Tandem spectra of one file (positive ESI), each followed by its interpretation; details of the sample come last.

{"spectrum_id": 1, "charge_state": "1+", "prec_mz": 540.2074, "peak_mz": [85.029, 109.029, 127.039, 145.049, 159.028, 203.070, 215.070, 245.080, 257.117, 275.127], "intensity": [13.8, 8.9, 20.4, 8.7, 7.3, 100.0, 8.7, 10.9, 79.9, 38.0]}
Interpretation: Ion C25H34NO12+, likely [M+NH4]+ of C25H30O12; structure open. (p = 0.98). Elutes at 359 s.
Peaks:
- 85.029 C4H5O2+
- 109.029 C6H5O2+
- 127.039 C6H7O3+
- 145.049 C6H9O4+
- 159.028 C6H7O5+
- 203.070 C12H11O3+
- 215.070 C13H11O3+
- 245.080 C14H13O4+
- 257.117 C16H17O3+
- 275.127 C16H19O4+
Structure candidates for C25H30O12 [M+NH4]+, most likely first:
- COc1ccc(C2=COC3CC(OC4OC(COC(=O)CC(=O)O)C(O)C(O)C4O)CCC3C2=O)cc1 (0.26)
- CCCC(=O)c1c(C)cc2cc(OC)cc(OC3OC(COC(=O)CC(=O)O)C(O)C(O)C3O)c2c1O (in silico) (0.10)
- other (0.64)

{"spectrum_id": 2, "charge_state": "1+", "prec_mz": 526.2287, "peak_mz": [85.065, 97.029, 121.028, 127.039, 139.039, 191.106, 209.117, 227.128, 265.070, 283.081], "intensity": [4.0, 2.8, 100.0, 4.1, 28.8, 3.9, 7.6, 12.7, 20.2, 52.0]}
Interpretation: Ion C25H36NO11+, likely [M+NH4]+ of C25H32O11; structure open. Likely class: Fatty Acyls. (p = 0.99). Elutes at 299 s.
Peaks:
- 121.028 C7H5O2+
- 127.039 C6H7O3+
- 139.039 C7H7O3+
- 209.117 C12H17O3+
- 227.128 C12H19O4+
- 265.070 C13H13O6+
- 283.081 C13H15O7+
Structure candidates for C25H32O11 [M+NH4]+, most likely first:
- O=C(O)CC1CCC(=O)C1CC=CCCOC1OC(COC(=O)c2ccc(O)cc2)C(O)C(O)C1O (in silico) (0.19)
- other (0.81)

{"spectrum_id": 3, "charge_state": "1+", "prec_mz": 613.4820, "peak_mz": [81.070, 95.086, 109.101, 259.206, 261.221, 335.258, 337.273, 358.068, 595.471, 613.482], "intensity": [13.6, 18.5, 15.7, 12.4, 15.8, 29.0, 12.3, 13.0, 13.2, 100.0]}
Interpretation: The ion is C39H65O5+. (p = 1.00). Elutes at 503 s.
Peaks:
- 81.070 C6H9+
- 95.086 C7H11+
- 109.101 C8H13+
- 259.206 C18H27O+
- 261.221 C18H29O+
- 335.258 C21H35O3+
- 337.273 C21H37O3+
- 595.471 C39H63O4+ (H2O lost)
- 613.482 C39H65O5+ (precursor)

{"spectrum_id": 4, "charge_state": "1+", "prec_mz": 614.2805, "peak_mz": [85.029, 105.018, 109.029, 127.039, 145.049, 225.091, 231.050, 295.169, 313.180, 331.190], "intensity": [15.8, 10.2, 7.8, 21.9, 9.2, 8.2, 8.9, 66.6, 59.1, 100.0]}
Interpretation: Ion C29H44NO13+, likely [M+NH4]+ of C29H40O13; structure open. Likely class: Prenol lipids. (p = 0.95). Elutes at 306 s.
Peaks:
- 85.029 C4H5O2+
- 105.018 C3H5O4+
- 109.029 C6H5O2+
- 127.039 C6H7O3+
- 145.049 C6H9O4+
- 225.091 C15H13O2+
- 231.050 C9H11O7+
- 295.169 C20H23O2+
- 313.180 C20H25O3+
- 331.190 C20H27O4+

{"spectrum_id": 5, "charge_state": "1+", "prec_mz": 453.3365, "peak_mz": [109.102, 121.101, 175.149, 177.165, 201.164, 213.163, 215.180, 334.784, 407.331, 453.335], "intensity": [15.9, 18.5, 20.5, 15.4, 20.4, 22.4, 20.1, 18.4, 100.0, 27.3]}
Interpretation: The ion is C30H45O3+. Likely class: Prenol lipids. (p = 1.00). Elutes at 318 s.
Peaks:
- 109.102 C8H13+
- 121.101 C9H13+
- 175.149 C13H19+
- 177.165 C13H21+
- 201.164 C15H21+
- 213.163 C16H21+
- 215.180 C16H23+
- 407.331 C29H43O+ (CH2O2 lost)
- 453.335 C30H45O3+ (precursor)

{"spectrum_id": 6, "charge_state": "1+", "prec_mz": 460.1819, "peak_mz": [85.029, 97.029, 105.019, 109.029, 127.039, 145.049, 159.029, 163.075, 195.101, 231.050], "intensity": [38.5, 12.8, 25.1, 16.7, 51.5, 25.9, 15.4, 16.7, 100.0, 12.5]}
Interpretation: Ion C20H30NO11+, likely [M+NH4]+ of C20H26O11; structure open. (p = 0.99). Elutes at 324 s.
Peaks:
- 85.029 C4H5O2+
- 97.029 C5H5O2+
- 105.019 C3H5O4+
- 109.029 C6H5O2+
- 127.039 C6H7O3+
- 145.049 C6H9O4+
- 159.029 C6H7O5+
- 163.075 C10H11O2+
- 195.101 C11H15O3+
- 231.050 C9H11O7+
Structure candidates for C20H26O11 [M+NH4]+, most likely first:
- C=CCc1cc(OC)c(OC2OC(COC(=O)CC(=O)O)C(O)C(O)C2O)c(OC)c1 (in silico) (0.11)
- other (0.89)

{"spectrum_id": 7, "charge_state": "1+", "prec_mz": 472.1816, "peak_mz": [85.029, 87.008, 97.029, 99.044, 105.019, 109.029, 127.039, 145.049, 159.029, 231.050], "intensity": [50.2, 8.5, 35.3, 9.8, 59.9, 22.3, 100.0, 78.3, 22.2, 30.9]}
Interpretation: Ion C21H30NO11+, likely [M+NH4]+ of C21H26O11; structure open. (p = 0.99). Elutes at 341 s.
Peaks:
- 85.029 C4H5O2+
- 87.008 C3H3O3+
- 97.029 C5H5O2+
- 99.044 C5H7O2+
- 105.019 C3H5O4+
- 109.029 C6H5O2+
- 127.039 C6H7O3+
- 145.049 C6H9O4+
- 159.029 C6H7O5+
- 231.050 C9H11O7+

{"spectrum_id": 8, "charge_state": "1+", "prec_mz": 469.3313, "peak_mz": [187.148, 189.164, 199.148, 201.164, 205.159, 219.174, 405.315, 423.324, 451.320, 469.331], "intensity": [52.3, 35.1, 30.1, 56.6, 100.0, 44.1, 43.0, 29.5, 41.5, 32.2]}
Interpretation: Level 3: related to the [M+H]+ ion of a known compound, C=C(C)C1CCC2(C(=O)O)CCC3(C)C(CCC4C5(C)CCC(=O)C(C)(C)C5C(O)CC43C)C12, with -H2 (-2.0157 Da). So [M+H]+ of C30H44O4. Most simply two fewer hydrogens (one more ring or double bond), position undetermined. The link is tentative. Elutes at 313 s.
Peaks:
- 187.148 C14H19+
- 189.164 C14H21+
- 199.148 C15H19+
- 201.164 C15H21+
- 205.159 C14H21O+
- 219.174 C15H23O+
- 405.315 C29H41O+ (CH2O2 + H2O lost)
- 451.320 C30H43O3+ (H2O lost)
- 469.331 C30H45O4+ (precursor)

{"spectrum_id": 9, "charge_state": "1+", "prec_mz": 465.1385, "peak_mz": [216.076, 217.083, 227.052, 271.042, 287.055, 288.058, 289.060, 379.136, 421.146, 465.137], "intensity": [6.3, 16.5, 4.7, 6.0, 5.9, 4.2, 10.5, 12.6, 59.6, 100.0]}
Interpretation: Ion C20H26NaO11+, likely [M+Na]+ of C20H26O11; structure open. (p = 0.95). Elutes at 323 s.
Peaks:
- 216.076 C11H13NaO3+•
- 217.083 C11H14NaO3+
- 227.052 C8H12NaO6+
- 271.042 C9H12NaO8+
- 379.136 C17H24NaO8+ (C3H2O3 lost)
- 421.146 C19H26NaO9+ (CO2 lost)
- 465.137 C20H26NaO11+ (precursor)
Structure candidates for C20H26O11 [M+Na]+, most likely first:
- CC=Cc1cc(OC)c(OC2OC(COC(=O)CC(=O)O)C(O)C(O)C2O)c(OC)c1 (in silico) (0.18)
- other (0.82)

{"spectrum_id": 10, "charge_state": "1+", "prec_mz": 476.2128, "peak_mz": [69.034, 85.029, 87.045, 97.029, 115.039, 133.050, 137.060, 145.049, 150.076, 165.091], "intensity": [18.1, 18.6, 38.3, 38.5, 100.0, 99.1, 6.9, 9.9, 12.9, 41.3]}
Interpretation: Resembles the [M+NH4]+ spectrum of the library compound (CC(C)=CCc1cc(OC2OC(COC3OCC(O)(CO)C3O)C(O)C(O)C2O)ccc1O, m/z 490.2283); the precursor differs by -CH2. That gives C21H30O11 ([M+NH4]+). Reads as one CH2 fewer (demethylated form or lower homolog). The link is tentative. Elutes at 291 s.
Peaks:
- 69.034 C4H5O+
- 85.029 C4H5O2+
- 87.045 C4H7O2+
- 97.029 C5H5O2+
- 115.039 C5H7O3+
- 133.050 C5H9O4+
- 145.049 C6H9O4+
- 150.076 C5H12NO4+
- 165.091 C10H13O2+

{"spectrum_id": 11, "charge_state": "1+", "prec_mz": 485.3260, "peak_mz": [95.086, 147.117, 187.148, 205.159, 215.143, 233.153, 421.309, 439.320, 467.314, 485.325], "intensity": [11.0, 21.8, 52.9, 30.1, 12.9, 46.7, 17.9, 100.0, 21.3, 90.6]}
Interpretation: The ion is C30H45O5+. Likely class: Prenol lipids. (p = 1.00). Elutes at 402 s.
Peaks:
- 95.086 C7H11+
- 147.117 C11H15+
- 187.148 C14H19+
- 205.159 C14H21O+
- 215.143 C15H19O+
- 233.153 C15H21O2+
- 421.309 C29H41O2+ (CH2O2 + H2O lost)
- 439.320 C29H43O3+ (CH2O2 lost)
- 485.325 C30H45O5+ (precursor)

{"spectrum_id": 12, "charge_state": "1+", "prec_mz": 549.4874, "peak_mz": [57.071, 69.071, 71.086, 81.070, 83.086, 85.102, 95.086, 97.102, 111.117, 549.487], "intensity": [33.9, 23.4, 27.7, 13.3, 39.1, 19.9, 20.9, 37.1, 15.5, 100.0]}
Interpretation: The ion is C35H65O4+. (p = 0.97). Elutes at 451 s.
Peaks:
- 57.071 C4H9+
- 69.071 C5H9+
- 71.086 C5H11+
- 81.070 C6H9+
- 83.086 C6H11+
- 85.102 C6H13+
- 95.086 C7H11+
- 97.102 C7H13+
- 111.117 C8H15+
- 549.487 C35H65O4+ (precursor)

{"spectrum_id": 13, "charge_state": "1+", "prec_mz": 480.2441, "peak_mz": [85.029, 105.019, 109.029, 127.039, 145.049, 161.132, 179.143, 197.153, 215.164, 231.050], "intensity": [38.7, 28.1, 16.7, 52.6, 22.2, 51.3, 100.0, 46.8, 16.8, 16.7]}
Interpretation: Ion C21H38NO11+, likely [M+NH4]+ of C21H34O11; structure open. (p = 0.99). Elutes at 341 s.
Peaks:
- 85.029 C4H5O2+
- 105.019 C3H5O4+
- 109.029 C6H5O2+
- 127.039 C6H7O3+
- 145.049 C6H9O4+
- 161.132 C12H17+
- 179.143 C12H19O+
- 197.153 C12H21O2+
- 215.164 C12H23O3+
- 231.050 C9H11O7+

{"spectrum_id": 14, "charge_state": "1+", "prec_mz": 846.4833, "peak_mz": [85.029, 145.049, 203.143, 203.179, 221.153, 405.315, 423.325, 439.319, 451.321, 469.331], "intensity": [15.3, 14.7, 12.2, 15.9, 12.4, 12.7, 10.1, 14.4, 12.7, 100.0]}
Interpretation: Ion C42H72NO16+, likely [M+NH4]+ of C42H68O16; structure open. (p = 0.99). Elutes at 317 s.
Peaks:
- 85.029 C4H5O2+
- 145.049 C6H9O4+
- 203.143 C14H19O+
- 203.179 C15H23+
- 221.153 C14H21O2+
- 405.315 C29H41O+
- 423.325 C29H43O2+
- 439.319 C29H43O3+
- 451.321 C30H43O3+
- 469.331 C30H45O4+
Structure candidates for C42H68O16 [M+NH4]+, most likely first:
- Centellasaponin B, CC1CCC2(C(=O)OC3OC(COC4OC(CO)C(O)C(O)C4O)C(O)C(O)C3O)CCC3(C)C(=CCC4C5(C)CC(O)C(O)C(C)(CO)C5C(O)CC43C)C2C1C (0.08)
- CC1(C)CCC2(C(=O)O)CCC3(C)C(=CCC4C5(C)CC(O)C(OC6OC(CO)C(O)C(OC7OC(CO)C(O)C(O)C7O)C6O)C(C)(CO)C5C(O)CC43C)C2C1 (0.05)
- CC1(C)CCC2(C(=O)OC3OC(CO)C(O)C(O)C3OC3OC(CO)C(O)C(O)C3O)CCC3(C)C(=CCC4C5(C)CC(O)C(O)C(C)(CO)C5CCC43C)C2C1O (0.04)
- other (0.83)

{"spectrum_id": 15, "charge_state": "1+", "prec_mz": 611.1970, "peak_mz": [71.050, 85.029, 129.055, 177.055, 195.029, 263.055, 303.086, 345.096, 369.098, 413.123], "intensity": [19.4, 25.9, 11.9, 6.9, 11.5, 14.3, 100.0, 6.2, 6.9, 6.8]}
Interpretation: Neohesperidin, COc1ccc(C2CC(=O)c3c(O)cc(OC4OC(CO)C(O)C(O)C4OC4OC(C)C(O)C(O)C4O)cc3O2)cc1O or a close isomer (C28H34O15, [M+H]+). Likely class: Flavonoids. (p = 1.00). Elutes at 287 s.
Peaks:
- 71.050 C4H7O+
- 85.029 C4H5O2+
- 129.055 C6H9O3+
- 177.055 C10H9O3+
- 195.029 C9H7O5+
- 263.055 C13H11O6+
- 303.086 C16H15O6+
- 345.096 C18H17O7+
- 369.098 C20H17O7+
- 413.123 C22H21O8+
Structure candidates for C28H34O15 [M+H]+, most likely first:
- Hesperidin, COc1ccc(C2CC(=O)c3c(O)cc(OC4OC(COC5OC(C)C(O)C(O)C5O)C(O)C(O)C4O)cc3O2)cc1O (0.30)
- Neohesperidin, COc1ccc(C2CC(=O)c3c(O)cc(OC4OC(CO)C(O)C(O)C4OC4OC(C)C(O)C(O)C4O)cc3O2)cc1O (0.18)
- Clematin, COc1cc(C2CC(=O)c3c(O)cc(OC4OC(COC5OC(C)C(O)C(O)C5O)C(O)C(O)C4O)cc3O2)ccc1O (0.04)
- other (0.48)

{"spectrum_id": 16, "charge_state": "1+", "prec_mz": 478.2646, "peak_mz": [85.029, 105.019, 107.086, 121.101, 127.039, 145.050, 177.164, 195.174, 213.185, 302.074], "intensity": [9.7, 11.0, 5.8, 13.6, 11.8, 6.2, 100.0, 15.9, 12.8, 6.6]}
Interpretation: Ion C22H40NO10+, likely [M+NH4]+ of C22H36O10; structure open. (p = 0.99). Elutes at 299 s.
Peaks:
- 85.029 C4H5O2+
- 105.019 C3H5O4+
- 107.086 C8H11+
- 121.101 C9H13+
- 127.039 C6H7O3+
- 145.050 C6H9O4+
- 177.164 C13H21+
- 195.174 C13H23O+
- 213.185 C13H25O2+

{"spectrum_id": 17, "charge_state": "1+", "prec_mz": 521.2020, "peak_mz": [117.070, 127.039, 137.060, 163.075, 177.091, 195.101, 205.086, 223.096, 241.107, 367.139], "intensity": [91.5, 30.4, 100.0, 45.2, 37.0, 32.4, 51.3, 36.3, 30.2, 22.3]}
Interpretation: The ion is C26H33O11+. (p = 0.98). Elutes at 305 s.
Peaks:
- 117.070 C9H9+
- 127.039 C6H7O3+
- 137.060 C8H9O2+
- 163.075 C10H11O2+
- 177.091 C11H13O2+
- 195.101 C11H15O3+
- 205.086 C12H13O3+
- 223.096 C12H15O4+
- 241.107 C12H17O5+
- 367.139 C18H23O8+

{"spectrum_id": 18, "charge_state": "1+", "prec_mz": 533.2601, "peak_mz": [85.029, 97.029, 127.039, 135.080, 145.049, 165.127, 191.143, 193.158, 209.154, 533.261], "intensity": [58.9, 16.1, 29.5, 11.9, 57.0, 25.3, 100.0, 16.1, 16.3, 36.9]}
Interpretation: The ion is C25H41O12+. (p = 0.98). Elutes at 321 s.
Peaks:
- 85.029 C4H5O2+
- 97.029 C5H5O2+
- 127.039 C6H7O3+
- 135.080 C9H11O+
- 145.049 C6H9O4+
- 165.127 C11H17O+
- 191.143 C13H19O+
- 193.158 C13H21O+
- 209.154 C13H21O2+
- 533.261 C25H41O12+ (precursor)

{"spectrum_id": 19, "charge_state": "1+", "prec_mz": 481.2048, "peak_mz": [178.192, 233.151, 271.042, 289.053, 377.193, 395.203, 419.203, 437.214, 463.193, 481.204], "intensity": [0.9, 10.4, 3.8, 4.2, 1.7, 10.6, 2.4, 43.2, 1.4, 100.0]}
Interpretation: Ion C22H34NaO10+, likely [M+Na]+ of C22H34O10; structure open. (p = 0.96). Elutes at 312 s.
Peaks:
- 233.151 C13H22NaO2+
- 271.042 C9H12NaO8+
- 289.053 C9H14NaO9+
- 377.193 C19H30NaO6+
- 395.203 C19H32NaO7+ (C3H2O3 lost)
- 419.203 C21H32NaO7+ (CH2O3 lost)
- 437.214 C21H34NaO8+ (CO2 lost)
- 481.204 C22H34NaO10+ (precursor)
Structure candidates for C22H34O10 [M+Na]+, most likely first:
- CC1=CC(=O)CC(C)(C)C1CCC(C)OC1OC(COC(=O)CC(=O)O)C(O)C(O)C1O (0.35)
- other (0.65)

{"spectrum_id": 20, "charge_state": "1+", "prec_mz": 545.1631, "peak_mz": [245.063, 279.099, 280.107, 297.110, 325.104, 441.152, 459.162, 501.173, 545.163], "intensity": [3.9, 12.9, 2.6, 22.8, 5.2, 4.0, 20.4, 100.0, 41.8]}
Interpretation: Ion C25H30NaO12+, likely [M+Na]+ of C25H30O12; structure open. (p = 0.99). Elutes at 353 s.
Peaks:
- 279.099 C16H16NaO3+
- 297.110 C16H18NaO4+
- 325.104 C17H18NaO5+
- 459.162 C22H28NaO9+ (C3H2O3 lost)
- 501.173 C24H30NaO10+ (CO2 lost)
- 545.163 C25H30NaO12+ (precursor)
Structure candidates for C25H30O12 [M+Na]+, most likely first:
- COc1ccc(C2=COC3CC(OC4OC(COC(=O)CC(=O)O)C(O)C(O)C4O)CCC3C2=O)cc1 (0.43)
- other (0.57)

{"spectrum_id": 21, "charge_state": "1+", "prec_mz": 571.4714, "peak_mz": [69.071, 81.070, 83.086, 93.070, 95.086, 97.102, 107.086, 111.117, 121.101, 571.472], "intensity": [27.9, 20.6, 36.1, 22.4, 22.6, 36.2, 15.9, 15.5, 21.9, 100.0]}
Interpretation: The ion is C37H63O4+. Likely class: Glycerolipids. (p = 0.99). Elutes at 464 s.
Peaks:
- 69.071 C5H9+
- 81.070 C6H9+
- 83.086 C6H11+
- 93.070 C7H9+
- 95.086 C7H11+
- 97.102 C7H13+
- 107.086 C8H11+
- 111.117 C8H15+
- 121.101 C9H13+
- 571.472 C37H63O4+ (precursor)

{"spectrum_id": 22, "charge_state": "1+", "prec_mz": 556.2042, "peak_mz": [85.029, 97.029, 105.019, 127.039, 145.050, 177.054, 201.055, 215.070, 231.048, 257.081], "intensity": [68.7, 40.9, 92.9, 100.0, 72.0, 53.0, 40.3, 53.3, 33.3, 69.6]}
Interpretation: Ion C25H34NO13+, likely [M+NH4]+ of C25H30O13; structure open. (p = 0.98). Elutes at 321 s.
Peaks:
- 85.029 C4H5O2+
- 97.029 C5H5O2+
- 105.019 C3H5O4+
- 127.039 C6H7O3+
- 145.050 C6H9O4+
- 177.054 C10H9O3+
- 201.055 C12H9O3+
- 215.070 C13H11O3+
- 257.081 C15H13O4+

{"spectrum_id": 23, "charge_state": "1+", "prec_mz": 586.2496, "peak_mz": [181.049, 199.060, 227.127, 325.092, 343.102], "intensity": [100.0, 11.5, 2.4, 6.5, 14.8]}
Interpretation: Ion C27H40NO13+, likely [M+NH4]+ of C27H36O13; structure open. (p = 0.99). Elutes at 297 s.
Peaks:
- 181.049 C9H9O4+
- 199.060 C9H11O5+
- 325.092 C15H17O8+
- 343.102 C15H19O9+

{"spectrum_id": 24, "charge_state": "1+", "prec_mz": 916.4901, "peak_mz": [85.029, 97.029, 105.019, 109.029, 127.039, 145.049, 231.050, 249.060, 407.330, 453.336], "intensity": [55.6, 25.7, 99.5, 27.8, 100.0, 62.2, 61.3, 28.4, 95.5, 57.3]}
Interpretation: Ion C45H74NO18+, likely [M+NH4]+ of C45H70O18; structure open. (p = 0.97). Elutes at 326 s.
Peaks:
- 85.029 C4H5O2+
- 97.029 C5H5O2+
- 105.019 C3H5O4+
- 109.029 C6H5O2+
- 127.039 C6H7O3+
- 145.049 C6H9O4+
- 231.050 C9H11O7+
- 249.060 C9H13O8+
- 407.330 C29H43O+
- 453.336 C30H45O3+

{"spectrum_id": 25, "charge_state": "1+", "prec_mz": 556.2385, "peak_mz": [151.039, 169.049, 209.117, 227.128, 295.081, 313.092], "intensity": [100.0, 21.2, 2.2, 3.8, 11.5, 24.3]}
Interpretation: Ion C26H38NO12+, likely [M+NH4]+ of C26H34O12; structure open. (p = 0.98). Elutes at 299 s.
Peaks:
- 151.039 C8H7O3+
- 169.049 C8H9O4+
- 295.081 C14H15O7+
- 313.092 C14H17O8+

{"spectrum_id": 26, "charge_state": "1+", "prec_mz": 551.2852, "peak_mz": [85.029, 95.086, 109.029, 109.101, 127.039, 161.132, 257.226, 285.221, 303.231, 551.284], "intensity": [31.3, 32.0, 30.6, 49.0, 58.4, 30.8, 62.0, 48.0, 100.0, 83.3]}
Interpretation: The ion is C29H43O10+. (p = 0.93). Elutes at 358 s.
Peaks:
- 85.029 C4H5O2+
- 95.086 C7H11+
- 109.029 C6H5O2+
- 109.101 C8H13+
- 127.039 C6H7O3+
- 161.132 C12H17+
- 257.226 C19H29+
- 285.221 C20H29O+
- 303.231 C20H31O2+
- 551.284 C29H43O10+ (precursor)

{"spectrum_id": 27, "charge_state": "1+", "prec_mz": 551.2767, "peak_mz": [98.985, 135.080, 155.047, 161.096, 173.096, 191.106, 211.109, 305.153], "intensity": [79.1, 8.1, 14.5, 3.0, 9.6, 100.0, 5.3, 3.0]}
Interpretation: Ion C29H44O8P+, likely [M+H]+ of C29H43O8P; structure open. (p = 0.91). Elutes at 485 s.
Peaks:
- 98.985 H4O4P+
- 135.080 C9H11O+
- 155.047 C4H12O4P+
- 173.096 C12H13O+
- 191.106 C12H15O2+
- 211.109 C8H20O4P+
Structure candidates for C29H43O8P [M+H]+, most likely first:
- CCCCOP(=O)(OCCCC)OCC(O)COc1ccc(C(C)(C)c2ccc(OCC3CO3)cc2)cc1 (in silico) (0.20)
- other (0.80)

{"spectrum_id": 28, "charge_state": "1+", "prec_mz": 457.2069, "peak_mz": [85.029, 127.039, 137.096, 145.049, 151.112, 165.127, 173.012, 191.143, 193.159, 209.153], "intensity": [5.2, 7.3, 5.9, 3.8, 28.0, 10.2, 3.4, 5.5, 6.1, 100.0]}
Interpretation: The ion is C22H33O10+. Likely class: Fatty Acyls. (p = 0.99). Elutes at 302 s.
Peaks:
- 85.029 C4H5O2+
- 127.039 C6H7O3+
- 137.096 C9H13O+
- 151.112 C10H15O+
- 165.127 C11H17O+
- 191.143 C13H19O+
- 193.159 C13H21O+
- 209.153 C13H21O2+

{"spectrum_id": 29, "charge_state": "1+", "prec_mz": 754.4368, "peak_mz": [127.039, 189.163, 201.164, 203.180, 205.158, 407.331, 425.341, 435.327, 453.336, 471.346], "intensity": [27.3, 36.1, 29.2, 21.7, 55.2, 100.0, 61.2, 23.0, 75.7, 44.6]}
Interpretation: Ion C39H64NO13+, likely [M+NH4]+ of C39H60O13; structure open. Likely class: Prenol lipids. (p = 0.98). Elutes at 391 s.
Peaks:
- 127.039 C6H7O3+
- 189.163 C14H21+
- 201.164 C15H21+
- 203.180 C15H23+
- 205.158 C14H21O+
- 407.331 C29H43O+
- 425.341 C29H45O2+
- 435.327 C30H43O2+
- 453.336 C30H45O3+
- 471.346 C30H47O4+

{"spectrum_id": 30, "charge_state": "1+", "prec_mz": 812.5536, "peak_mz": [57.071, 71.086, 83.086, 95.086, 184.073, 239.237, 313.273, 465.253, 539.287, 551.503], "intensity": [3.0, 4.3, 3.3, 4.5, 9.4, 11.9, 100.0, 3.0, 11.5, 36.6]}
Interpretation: Level 3: SQDG 16:0_16:0 | C41H78O12S | [M+NH4]+. Elutes at 456 s.
Peaks:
- 71.086 C5H11+
- 95.086 C7H11+
- 239.237 C16H31O+
- 313.273 C19H37O3+
- 539.287 C25H47O10S+
- 551.503 C35H67O4+

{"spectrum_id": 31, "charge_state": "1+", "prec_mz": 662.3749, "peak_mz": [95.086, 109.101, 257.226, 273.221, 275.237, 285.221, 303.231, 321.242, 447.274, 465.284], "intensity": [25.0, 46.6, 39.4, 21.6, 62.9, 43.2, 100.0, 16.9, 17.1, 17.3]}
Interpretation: Ion C32H56NO13+, likely [M+NH4]+ of C32H52O13; structure open. (p = 0.99). Elutes at 347 s.
Peaks:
- 95.086 C7H11+
- 109.101 C8H13+
- 257.226 C19H29+
- 273.221 C19H29O+
- 275.237 C19H31O+
- 285.221 C20H29O+
- 303.231 C20H31O2+
- 321.242 C20H33O3+
- 465.284 C26H41O7+

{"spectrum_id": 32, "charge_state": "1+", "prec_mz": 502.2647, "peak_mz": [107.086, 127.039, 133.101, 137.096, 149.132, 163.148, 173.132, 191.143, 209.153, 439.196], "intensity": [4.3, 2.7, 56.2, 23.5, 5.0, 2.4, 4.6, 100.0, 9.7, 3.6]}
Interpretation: Ion C24H40NO10+, likely [M+NH4]+ of C24H36O10; structure open. Likely class: Fatty Acyls. (p = 0.99). Elutes at 310 s.
Peaks:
- 107.086 C8H11+
- 133.101 C10H13+
- 137.096 C9H13O+
- 149.132 C11H17+
- 173.132 C13H17+
- 191.143 C13H19O+
- 209.153 C13H21O2+

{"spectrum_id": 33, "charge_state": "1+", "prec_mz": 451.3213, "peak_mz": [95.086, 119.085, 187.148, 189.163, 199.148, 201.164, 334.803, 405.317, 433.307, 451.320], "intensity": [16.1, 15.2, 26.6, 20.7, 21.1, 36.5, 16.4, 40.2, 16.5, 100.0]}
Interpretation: The ion is C30H43O3+. (p = 1.00). Elutes at 315 s.
Peaks:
- 95.086 C7H11+
- 119.085 C9H11+
- 187.148 C14H19+
- 189.163 C14H21+
- 199.148 C15H19+
- 201.164 C15H21+
- 405.317 C29H41O+ (CH2O2 lost)
- 451.320 C30H43O3+ (precursor)

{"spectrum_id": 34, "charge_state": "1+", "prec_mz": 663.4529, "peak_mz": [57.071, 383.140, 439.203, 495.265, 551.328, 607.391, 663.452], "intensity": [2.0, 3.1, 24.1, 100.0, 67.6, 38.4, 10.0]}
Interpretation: Putatively Tris(2,4-di-tert-butylphenyl)phosphate (C42H63O4P, [M+H]+): CC(C)(C)c1ccc(OP(=O)(Oc2ccc(C(C)(C)C)cc2C(C)(C)C)Oc2ccc(C(C)(C)C)cc2C(C)(C)C)c(C(C)(C)C)c1 Stereochemistry is not determined. (Organic acids and derivatives > Organic phosphoric acids and derivatives). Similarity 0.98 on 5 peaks. Elutes at 463 s.
Peaks:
- 383.140 C22H24O4P+
- 439.203 C26H32O4P+
- 495.265 C30H40O4P+
- 551.328 C34H48O4P+
- 607.391 C38H56O4P+ (C4H8 lost)
- 663.452 C42H64O4P+ (precursor)

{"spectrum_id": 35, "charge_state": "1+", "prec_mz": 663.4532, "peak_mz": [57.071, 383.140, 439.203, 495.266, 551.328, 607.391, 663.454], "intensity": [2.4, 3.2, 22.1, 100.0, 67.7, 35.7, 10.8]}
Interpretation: Neutral formula C42H63O4P ([M+H]+); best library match Tris(2,4-di-tert-butylphenyl)phosphate, SMILES CC(C)(C)c1ccc(OP(=O)(Oc2ccc(C(C)(C)C)cc2C(C)(C)C)Oc2ccc(C(C)(C)C)cc2C(C)(C)C)c(C(C)(C)C)c1. Class: Organic phosphoric acids and derivatives. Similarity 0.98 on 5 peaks. Elutes at 494 s.
Peaks:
- 383.140 C22H24O4P+
- 439.203 C26H32O4P+
- 495.266 C30H40O4P+
- 551.328 C34H48O4P+
- 607.391 C38H56O4P+ (C4H8 lost)
- 663.454 C42H64O4P+ (precursor)

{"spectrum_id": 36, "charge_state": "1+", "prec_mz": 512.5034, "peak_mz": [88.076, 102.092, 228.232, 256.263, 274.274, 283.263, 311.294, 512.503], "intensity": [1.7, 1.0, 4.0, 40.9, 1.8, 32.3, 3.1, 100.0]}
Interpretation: The ion is C32H66NO3+. (p = 0.99). Elutes at 488 s.
Peaks:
- 88.076 C4H10NO+
- 228.232 C14H30NO+
- 256.263 C16H34NO+
- 274.274 C16H36NO2+
- 283.263 C18H35O2+
- 311.294 C20H39O2+
- 512.503 C32H66NO3+ (precursor)

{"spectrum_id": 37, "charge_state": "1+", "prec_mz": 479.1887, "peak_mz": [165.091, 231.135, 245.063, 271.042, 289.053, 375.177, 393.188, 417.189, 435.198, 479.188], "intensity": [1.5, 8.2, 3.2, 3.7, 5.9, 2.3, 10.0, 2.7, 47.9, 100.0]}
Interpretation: Ion C22H32NaO10+, likely [M+Na]+ of C22H32O10; structure open. (p = 0.97). Elutes at 309 s.
Peaks:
- 231.135 C13H20NaO2+
- 245.063 C8H14NaO7+
- 271.042 C9H12NaO8+
- 289.053 C9H14NaO9+
- 375.177 C19H28NaO6+
- 393.188 C19H30NaO7+ (C3H2O3 lost)
- 417.189 C21H30NaO7+ (CH2O3 lost)
- 435.198 C21H32NaO8+ (CO2 lost)
- 479.188 C22H32NaO10+ (precursor)
Structure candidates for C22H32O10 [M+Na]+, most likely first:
- CC1=CC(=O)CC(C)(C)C1C=CC(C)OC1OC(COC(=O)CC(=O)O)C(O)C(O)C1O (in silico) (0.16)
- other (0.84)

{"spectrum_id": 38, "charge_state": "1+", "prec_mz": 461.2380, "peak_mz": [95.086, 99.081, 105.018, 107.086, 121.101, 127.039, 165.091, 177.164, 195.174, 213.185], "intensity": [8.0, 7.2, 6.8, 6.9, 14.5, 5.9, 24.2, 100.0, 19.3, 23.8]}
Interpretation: The ion is C22H37O10+. (p = 1.00). Elutes at 300 s.
Peaks:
- 95.086 C7H11+
- 99.081 C6H11O+
- 105.018 C3H5O4+
- 107.086 C8H11+
- 121.101 C9H13+
- 127.039 C6H7O3+
- 165.091 C10H13O2+
- 177.164 C13H21+
- 195.174 C13H23O+
- 213.185 C13H25O2+

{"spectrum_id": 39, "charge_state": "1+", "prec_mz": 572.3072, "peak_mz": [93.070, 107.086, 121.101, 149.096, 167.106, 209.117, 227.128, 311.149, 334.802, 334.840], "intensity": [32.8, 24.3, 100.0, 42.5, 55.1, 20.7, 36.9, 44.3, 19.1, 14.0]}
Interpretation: Ion C28H46NO11+, likely [M+NH4]+ of C28H42O11; structure open. (p = 0.96). Elutes at 333 s.
Peaks:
- 93.070 C7H9+
- 107.086 C8H11+
- 121.101 C9H13+
- 149.096 C10H13O+
- 167.106 C10H15O2+
- 209.117 C12H17O3+
- 227.128 C12H19O4+
- 311.149 C16H23O6+

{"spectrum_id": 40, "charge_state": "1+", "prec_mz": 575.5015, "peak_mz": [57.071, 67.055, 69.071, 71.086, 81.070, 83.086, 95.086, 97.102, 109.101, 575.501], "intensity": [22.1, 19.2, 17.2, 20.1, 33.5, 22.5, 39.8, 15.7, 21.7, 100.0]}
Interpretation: Ion C37H67O4+, likely [M+H-H2O]+ of C37H68O5; structure open. Likely class: Glycerolipids. (p = 0.95). Elutes at 452 s.
Peaks:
- 57.071 C4H9+
- 67.055 C5H7+
- 69.071 C5H9+
- 71.086 C5H11+
- 81.070 C6H9+
- 83.086 C6H11+
- 95.086 C7H11+
- 97.102 C7H13+
- 109.101 C8H13+
- 575.501 C37H67O4+ (precursor)

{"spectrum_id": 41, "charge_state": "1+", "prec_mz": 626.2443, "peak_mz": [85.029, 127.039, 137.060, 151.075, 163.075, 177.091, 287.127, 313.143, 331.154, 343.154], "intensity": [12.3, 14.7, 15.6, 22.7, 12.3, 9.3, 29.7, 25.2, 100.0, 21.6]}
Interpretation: Ion C29H40NO14+, likely [M+NH4]+ of C29H36O14; structure open. (p = 0.95). Elutes at 298 s.
Peaks:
- 85.029 C4H5O2+
- 127.039 C6H7O3+
- 137.060 C8H9O2+
- 151.075 C9H11O2+
- 163.075 C10H11O2+
- 177.091 C11H13O2+
- 287.127 C17H19O4+
- 313.143 C19H21O4+
- 331.154 C19H23O5+
- 343.154 C20H23O5+
Structure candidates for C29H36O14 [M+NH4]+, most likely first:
- COc1cc(C2Oc3c(OC)cc(CCCO)cc3C2COC2OC(COC(=O)CC(=O)O)C(O)C(O)C2O)ccc1O (in silico) (0.21)
- other (0.79)

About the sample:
Source: Satureja montana
Acquired on: Orbitrap Fusion
Material: leaf
Setting: botanical garden, adult live plants
Title: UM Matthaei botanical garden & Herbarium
